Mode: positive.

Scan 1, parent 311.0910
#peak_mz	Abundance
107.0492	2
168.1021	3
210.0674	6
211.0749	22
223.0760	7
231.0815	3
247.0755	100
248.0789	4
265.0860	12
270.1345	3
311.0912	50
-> Likely formula C18H14O5 ([M+H]+, ion C18H15O5+). Observed at 3.2 min.

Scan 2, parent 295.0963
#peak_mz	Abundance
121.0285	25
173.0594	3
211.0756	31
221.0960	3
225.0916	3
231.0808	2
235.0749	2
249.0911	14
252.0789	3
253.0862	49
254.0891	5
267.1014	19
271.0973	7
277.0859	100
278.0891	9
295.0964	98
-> Composition C18H15O4+; not identified further. Observed at 3.2 min.

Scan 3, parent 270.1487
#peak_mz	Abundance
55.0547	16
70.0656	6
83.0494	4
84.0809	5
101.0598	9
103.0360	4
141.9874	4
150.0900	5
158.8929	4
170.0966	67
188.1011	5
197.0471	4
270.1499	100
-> Likely formula C17H20NO2 ([M]+, ion C17H20NO2+). Observed at 2.8 min.
Ranked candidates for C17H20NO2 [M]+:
- O=C(O)CCCC[n+]1ccc(Cc2ccccc2)cc1 (in silico) (0.09)
- O=C(O)CCCC[n+]1cccc(Cc2ccccc2)c1 (in silico) (0.08)
- something else (0.83)

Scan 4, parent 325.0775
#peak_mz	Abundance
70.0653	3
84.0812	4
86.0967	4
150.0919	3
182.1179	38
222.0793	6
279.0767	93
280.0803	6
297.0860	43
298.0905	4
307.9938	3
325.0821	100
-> Unknown. Observed at 3.0 min.

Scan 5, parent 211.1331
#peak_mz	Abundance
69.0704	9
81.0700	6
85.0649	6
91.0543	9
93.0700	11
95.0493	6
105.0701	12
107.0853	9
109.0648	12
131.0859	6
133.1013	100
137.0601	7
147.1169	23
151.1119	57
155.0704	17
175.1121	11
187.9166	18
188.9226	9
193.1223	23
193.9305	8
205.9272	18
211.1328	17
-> Level 2: Jasmonic acid | C12H18O3 | [M+H]+ | CCC=CCC1C(=O)CCC1CC(=O)O. Observed at 2.7 min.

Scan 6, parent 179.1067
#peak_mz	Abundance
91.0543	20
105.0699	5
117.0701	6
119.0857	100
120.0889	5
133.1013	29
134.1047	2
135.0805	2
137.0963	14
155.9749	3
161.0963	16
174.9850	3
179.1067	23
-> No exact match. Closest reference: 3-hydroxy-4,6-nonadienoic acid, CCC=CC=CC(O)CC(=O)O ([M+H-H2O]+ 153.0910), shifted by +26.0157 (+C2H2). (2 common, 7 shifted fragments) Ion formula C11H15O2+. Most simply C2H2 more (two carbons and a double bond), position undetermined. Treat the relationship as a lead only. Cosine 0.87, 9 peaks. Observed at 2.7 min.

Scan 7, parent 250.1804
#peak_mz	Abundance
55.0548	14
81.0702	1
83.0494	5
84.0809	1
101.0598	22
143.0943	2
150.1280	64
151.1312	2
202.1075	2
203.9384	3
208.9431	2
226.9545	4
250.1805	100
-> Composition C15H24NO2+; not identified further. Observed at 2.8 min.

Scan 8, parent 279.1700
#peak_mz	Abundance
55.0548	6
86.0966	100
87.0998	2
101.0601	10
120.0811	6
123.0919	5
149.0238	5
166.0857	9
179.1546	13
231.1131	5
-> Likely formula C15H22N2O3 ([M+H]+, ion C15H23N2O3+). Class: Carboxylic acids and derivatives. Observed at 3.2 min.
Ranked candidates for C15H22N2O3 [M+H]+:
- H-Leu-Phe-OH, CC(C)CC(N)C(=O)NC(Cc1ccccc1)C(=O)O (0.18)
- H-Ile-Phe, CCC(C)C(N)C(=O)NC(Cc1ccccc1)C(=O)O (0.13)
- something else (0.69)

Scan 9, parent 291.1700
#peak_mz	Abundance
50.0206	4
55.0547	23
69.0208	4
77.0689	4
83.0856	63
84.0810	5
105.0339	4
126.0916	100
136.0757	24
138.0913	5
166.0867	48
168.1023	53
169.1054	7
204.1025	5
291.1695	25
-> Best ion formula, uncertain: C16H23N2O3+. Observed at 3.1 min.

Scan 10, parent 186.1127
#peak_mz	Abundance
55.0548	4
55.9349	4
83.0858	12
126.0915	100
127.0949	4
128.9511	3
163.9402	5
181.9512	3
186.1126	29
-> Likely formula C9H15NO3 ([M+H]+, ion C9H16NO3+). Observed at 2.7 min.

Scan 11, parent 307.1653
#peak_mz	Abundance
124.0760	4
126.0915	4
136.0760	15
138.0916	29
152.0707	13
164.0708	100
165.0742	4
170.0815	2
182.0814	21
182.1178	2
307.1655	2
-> Composition C16H23N2O4+; not identified further. Observed at 3.0 min.

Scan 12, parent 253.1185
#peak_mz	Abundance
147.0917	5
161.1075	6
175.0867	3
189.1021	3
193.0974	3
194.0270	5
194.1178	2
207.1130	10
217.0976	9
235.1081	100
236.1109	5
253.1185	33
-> Likely formula C12H16N2O4 ([M+H]+, ion C12H17N2O4+). Observed at 2.8 min.
Ranked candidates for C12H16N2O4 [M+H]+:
- 3-ethyl-2,5-pyrazinedipropanoic acid, CCc1nc(CCC(=O)O)cnc1CCC(=O)O (0.32)
- Cc1nc(CCC(=O)O)c(C)nc1CCC(=O)O (0.13)
- OCC1Cc2nc3c(nc2CO1)C(CO)OCC3 (0.05)
- something else (0.50)

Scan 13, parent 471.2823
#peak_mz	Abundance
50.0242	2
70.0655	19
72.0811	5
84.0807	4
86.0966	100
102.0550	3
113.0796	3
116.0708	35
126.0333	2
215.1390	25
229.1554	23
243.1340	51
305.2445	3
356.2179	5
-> Likely formula C22H38N4O7 ([M+H]+, ion C22H39N4O7+). Observed at 3.0 min.

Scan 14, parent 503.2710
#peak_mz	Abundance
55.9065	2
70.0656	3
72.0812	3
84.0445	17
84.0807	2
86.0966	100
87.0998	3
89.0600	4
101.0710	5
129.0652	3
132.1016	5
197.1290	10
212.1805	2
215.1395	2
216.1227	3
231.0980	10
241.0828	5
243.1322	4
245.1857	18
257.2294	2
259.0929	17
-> Composition C22H39N4O9+; not identified further. Observed at 2.9 min.

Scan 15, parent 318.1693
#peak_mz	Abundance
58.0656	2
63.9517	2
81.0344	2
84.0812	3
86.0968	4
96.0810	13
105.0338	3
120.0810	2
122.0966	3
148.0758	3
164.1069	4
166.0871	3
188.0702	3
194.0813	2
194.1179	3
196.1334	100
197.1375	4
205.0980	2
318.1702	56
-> Composition C18H24NO4+; not identified further. Observed at 3.2 min.

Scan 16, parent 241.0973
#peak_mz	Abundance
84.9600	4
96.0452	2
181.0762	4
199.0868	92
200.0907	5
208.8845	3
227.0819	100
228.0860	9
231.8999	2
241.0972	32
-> Likely formula C14H12N2O2 ([M+H]+, ion C14H13N2O2+). Observed at 3.3 min.
Ranked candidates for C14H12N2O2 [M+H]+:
- COC(=O)c1cc2c([nH]c3ccccc32)c(C)n1 (0.16)
- something else (0.84)

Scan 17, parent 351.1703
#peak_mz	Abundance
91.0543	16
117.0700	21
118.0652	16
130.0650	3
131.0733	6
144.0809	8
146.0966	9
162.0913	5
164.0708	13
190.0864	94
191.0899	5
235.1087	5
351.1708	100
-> Composition C21H23N2O3+; not identified further. Observed at 3.2 min.

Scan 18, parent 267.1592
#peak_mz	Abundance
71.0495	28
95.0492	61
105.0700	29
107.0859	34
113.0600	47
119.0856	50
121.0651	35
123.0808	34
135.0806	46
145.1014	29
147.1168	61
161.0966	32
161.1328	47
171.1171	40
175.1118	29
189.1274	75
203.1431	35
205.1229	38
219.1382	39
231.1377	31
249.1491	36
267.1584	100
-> Likely formula C15H22O4 ([M+H]+, ion C15H23O4+). Observed at 2.8 min.

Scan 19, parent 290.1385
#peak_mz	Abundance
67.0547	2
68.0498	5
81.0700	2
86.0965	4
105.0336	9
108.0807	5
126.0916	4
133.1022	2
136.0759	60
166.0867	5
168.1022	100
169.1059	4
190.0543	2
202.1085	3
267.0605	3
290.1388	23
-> [M+H]+ of Norcocaine (C16H19NO4); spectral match. C12CCC(N1)C(C(=O)OC)C(OC(=O)c1ccccc1)C2. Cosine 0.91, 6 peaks. Observed at 3.2 min.

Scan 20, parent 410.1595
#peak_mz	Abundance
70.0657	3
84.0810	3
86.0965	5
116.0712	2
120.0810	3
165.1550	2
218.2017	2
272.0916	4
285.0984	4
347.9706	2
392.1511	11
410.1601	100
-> Best ion formula, uncertain: C23H24NO6+. Observed at 3.2 min.

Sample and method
Organism: Homo sapiens
Acquired on: Q Exactive
Preparation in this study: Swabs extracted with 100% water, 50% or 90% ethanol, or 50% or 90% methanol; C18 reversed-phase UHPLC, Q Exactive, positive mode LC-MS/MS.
Material: feces
Method: C18 RP-UHPLC Q Exactive positive
Dataset: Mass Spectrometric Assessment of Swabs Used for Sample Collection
Keywords: Swab, metabolomics, GNPS, feces
Accession: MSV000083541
